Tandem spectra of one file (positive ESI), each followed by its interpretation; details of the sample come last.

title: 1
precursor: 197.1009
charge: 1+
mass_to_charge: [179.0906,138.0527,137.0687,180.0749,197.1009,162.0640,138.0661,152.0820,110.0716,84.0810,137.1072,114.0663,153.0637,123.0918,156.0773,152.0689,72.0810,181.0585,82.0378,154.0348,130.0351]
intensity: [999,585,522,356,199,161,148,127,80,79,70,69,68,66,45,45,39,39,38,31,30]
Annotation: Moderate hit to Arginine, N=C(N)NCCCC(N)C(=O)O; C6H14N4O2 as [M+Na]+. The formula is firmer than the structure. It comes off at 15 s.
Fragment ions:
- 110.0716 C5H8N3+ (CH6NNaO2 lost)
- 137.0687 C5H10N2NaO+ (CH4N2O lost)
- 138.0527 C5H9NNaO2+ (CH5N3 lost)
- 156.0773 C6H10N3O2+ (H4NNa lost)
- 179.0906 C6H12N4NaO+ (H2O lost)
- 180.0749 C6H11N3NaO2+ (NH3 lost)
- 197.1009 precursor

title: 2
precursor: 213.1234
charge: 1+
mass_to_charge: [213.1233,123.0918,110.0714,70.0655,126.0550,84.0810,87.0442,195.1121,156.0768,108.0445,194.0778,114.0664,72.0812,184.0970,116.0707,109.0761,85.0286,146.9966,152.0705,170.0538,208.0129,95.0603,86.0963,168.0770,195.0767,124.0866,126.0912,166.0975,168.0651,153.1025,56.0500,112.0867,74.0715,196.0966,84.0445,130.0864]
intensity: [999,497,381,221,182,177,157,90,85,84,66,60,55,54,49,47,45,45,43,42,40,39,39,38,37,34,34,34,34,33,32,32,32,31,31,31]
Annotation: Ion formula C10H17N2O3+; adduct and structure open. Confidence 0.98. It comes off at 18 s.
Fragment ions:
- 56.0500 C3H6N+
- 70.0655 C4H8N+
- 72.0812 C4H10N+
- 84.0445 C4H6NO+
- 84.0810 C5H10N+
- 85.0286 C4H5O2+
- 86.0963 C5H12N+
- 87.0442 C4H7O2+
- 95.0603 C5H7N2+
- 108.0445 C6H6NO+
- 109.0761 C6H9N2+
- 116.0707 C5H10NO2+ (C5H7NO lost)
- 123.0918 C7H11N2+ (C3H6O3 lost)
- 126.0550 C6H8NO2+ (C4H9NO lost)
- 126.0912 C7H12NO+ (C3H5NO2 lost)
- 130.0864 C6H12NO2+ (C4H5NO lost)
- 152.0705 C8H10NO2+ (C2H7NO lost)
- 153.1025 C8H13N2O+ (C2H4O2 lost)
- 168.0651 C8H10NO3+ (C2H7N lost)
- 184.0970 C9H14NO3+ (CH3N lost)
- 195.1121 C10H15N2O2+ (H2O lost)
- 196.0966 C10H14NO3+ (NH3 lost)
- 213.1233 precursor
Ranked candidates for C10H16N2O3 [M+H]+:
- Pro-Pro, O=C(O)C1CCCN1C(=O)C1CCCN1: 0.23
- other: 0.77

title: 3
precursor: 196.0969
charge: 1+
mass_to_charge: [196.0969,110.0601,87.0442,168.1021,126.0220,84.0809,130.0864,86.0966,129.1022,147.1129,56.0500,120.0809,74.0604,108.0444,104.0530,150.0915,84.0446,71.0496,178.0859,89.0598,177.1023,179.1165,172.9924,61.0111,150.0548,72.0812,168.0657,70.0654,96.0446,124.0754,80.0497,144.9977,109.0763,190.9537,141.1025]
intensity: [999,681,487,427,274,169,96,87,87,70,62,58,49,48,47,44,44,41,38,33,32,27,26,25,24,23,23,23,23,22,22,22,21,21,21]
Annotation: Ion C10H14NO3+, likely [M+H]+ of C10H13NO3; structure open. Confidence 0.85. It comes off at 24 s.
Fragment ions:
- 56.0500 C3H6N+
- 71.0496 C4H7O+
- 74.0604 C3H8NO+
- 84.0446 C4H6NO+
- 84.0809 C5H10N+
- 87.0442 C4H7O2+
- 89.0598 C4H9O2+
- 108.0444 C6H6NO+ (C4H8O2 lost)
- 110.0601 C6H8NO+ (C4H6O2 lost)
- 120.0809 C8H10N+ (C2H4O3 lost)
- 130.0864 C6H12NO2+ (C4H2O lost)
- 150.0915 C9H12NO+ (CH2O2 lost)
- 168.1021 C9H14NO2+ (CO lost)
- 178.0859 C10H12NO2+ (H2O lost)
- 196.0969 precursor

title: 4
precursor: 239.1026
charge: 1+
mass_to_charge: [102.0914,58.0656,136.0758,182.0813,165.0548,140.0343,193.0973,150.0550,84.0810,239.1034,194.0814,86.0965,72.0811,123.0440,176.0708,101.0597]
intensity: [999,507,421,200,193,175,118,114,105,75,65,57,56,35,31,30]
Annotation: Ion C11H15N2O4+, likely [M+H]+ of C11H14N2O4; structure open. Confidence 0.87. It comes off at 25 s.
Fragment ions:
- 58.0656 C3H8N+
- 72.0811 C4H10N+
- 84.0810 C5H10N+
- 86.0965 C5H12N+
- 102.0914 C5H12NO+
- 136.0758 C8H10NO+
- 140.0343 C6H6NO3+ (C5H9NO lost)
- 150.0550 C8H8NO2+ (C3H7NO2 lost)
- 165.0548 C9H9O3+ (C2H6N2O lost)
- 182.0813 C9H12NO3+ (C2H3NO lost)
- 193.0973 C10H13N2O2+ (CH2O2 lost)
- 194.0814 C10H12NO3+ (CH3NO lost)
- 239.1034 precursor

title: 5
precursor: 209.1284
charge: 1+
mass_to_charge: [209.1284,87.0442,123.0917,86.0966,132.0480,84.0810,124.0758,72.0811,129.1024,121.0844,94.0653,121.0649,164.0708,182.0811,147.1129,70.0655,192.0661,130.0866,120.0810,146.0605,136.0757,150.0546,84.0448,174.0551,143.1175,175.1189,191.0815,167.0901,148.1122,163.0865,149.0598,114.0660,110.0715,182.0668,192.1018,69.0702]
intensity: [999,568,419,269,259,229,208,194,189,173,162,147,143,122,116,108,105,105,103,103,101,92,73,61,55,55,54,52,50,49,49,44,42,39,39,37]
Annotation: Ion formula C11H17N2O2+; adduct and structure open. Confidence 0.95. It comes off at 27 s.
Fragment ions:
- 69.0702 C5H9+
- 70.0655 C4H8N+
- 72.0811 C4H10N+
- 84.0448 C4H6NO+
- 84.0810 C5H10N+
- 86.0966 C5H12N+
- 87.0442 C4H7O2+
- 94.0653 C6H8N+
- 120.0810 C8H10N+ (C3H7NO2 lost)
- 121.0649 C8H9O+ (C3H8N2O lost)
- 123.0917 C7H11N2+ (C4H6O2 lost)
- 124.0758 C7H10NO+ (C4H7NO lost)
- 129.1024 C6H13N2O+ (C5H4O lost)
- 130.0866 C6H12NO2+ (C5H5N lost)
- 136.0757 C8H10NO+ (C3H7NO lost)
- 143.1175 C7H15N2O+ (C4H2O lost)
- 146.0605 C9H8NO+ (C2H9NO lost)
- 148.1122 C10H14N+ (CH3NO2 lost)
- 149.0598 C9H9O2+ (C2H8N2 lost)
- 150.0546 C8H8NO2+ (C3H9N lost)
- 163.0865 C9H11N2O+ (C2H6O lost)
- 164.0708 C9H10NO2+ (C2H7N lost)
- 192.1018 C11H14NO2+ (NH3 lost)
- 209.1284 precursor
